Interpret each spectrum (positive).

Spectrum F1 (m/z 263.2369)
Large (above 50% of base peak): 81.070 [C6H9+] 95.086 [C7H11+] 109.101 [C8H13+] 263.237 [precursor] | Medium (10-50%): 57.070 [C4H9+] 67.055 [C5H7+] 93.070 [C7H9+] 107.086 [C8H11+] 121.101 [C9H13+] 123.117 [C9H15+] 133.101 [C10H13+] 135.117 [C10H15+] 137.132 [C10H17+] 147.117 [C11H15+] 149.132 [C11H17+] 161.133 [C12H17+] 175.148 [C13H19+ (loss of C5H12O)] 245.227 [C18H29+ (loss of H2O)] | Small (below 10%): 69.070 [C5H9+] 83.086 [C6H11+] 119.086 [C9H11+] 165.164 [C12H21+ (loss of C6H10O)]
Composition C18H31O+; not identified further. Likely class: Fatty Acyls. Retention 7.3 min.

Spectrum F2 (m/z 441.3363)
Large (above 50% of base peak): 441.334 [precursor] | Medium (10-50%): 81.070 [C6H9+] 95.086 [C7H11+] 133.101 [C10H13+] 151.112 [C10H15O+] 181.097 215.179 [C16H23+] 283.241 341.324 | Small (below 10%): 121.101 [C9H13+] 135.117 [C10H15+] 145.101 [C11H13+] 149.132 [C11H17+] 173.133 [C13H17+] 199.147 213.163 [C16H21+] 216.986 284.264 340.322 349.046 423.223 423.329
Composition C29H45O3+; not identified further. Likely class: Steroids and steroid derivatives. Retention 7.4 min.
Possible structures for C29H44O3 [M+H]+ (probability): Elocalcitol, C=C1C(=CC=C2CCCC3(C)C(C(C)CC=CC(O)(CC)CC)=CCC23)CC(O)CC1O (0.15); CCC1=C(C)C(=O)OC(C(C)C2CCC3C4CC=C5CC(O)CCC5(C)C4CCC23C)C1 (0.10); C=C1C(=CC=C2CCCC3(C)C(C(C)CCCC=CC(C)(C)O)=CCC23)CC(O)CC1O (0.03); none of these (0.72)

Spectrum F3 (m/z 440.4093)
Large (above 50% of base peak): 283.263 [C18H35O2+] 340.321 [C21H42NO2+] 440.409 [precursor] | Medium (10-50%): 62.060 [C2H8NO+] 102.091 [C5H12NO+] 300.289 [C18H38NO2+] | Small (below 10%): 57.070 [C4H9+] 81.070 [C6H9+] 83.085 84.081 [C5H10N+] 85.065 [C5H9O+] 123.117 [C9H15+]
Likely formula C27H53NO3 ([M+H]+, ion C27H54NO3+). Retention 7.3 min.
Possible structures for C27H53NO3 [M+H]+ (probability): CCCCCCCCCCCCCCCC(=O)OCCN1C(C)(C)CC(O)CC1(C)C (in silico) (0.20); none of these (0.80)

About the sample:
Source given for the study: environmental samples
Instrument: Q Exactive
Method: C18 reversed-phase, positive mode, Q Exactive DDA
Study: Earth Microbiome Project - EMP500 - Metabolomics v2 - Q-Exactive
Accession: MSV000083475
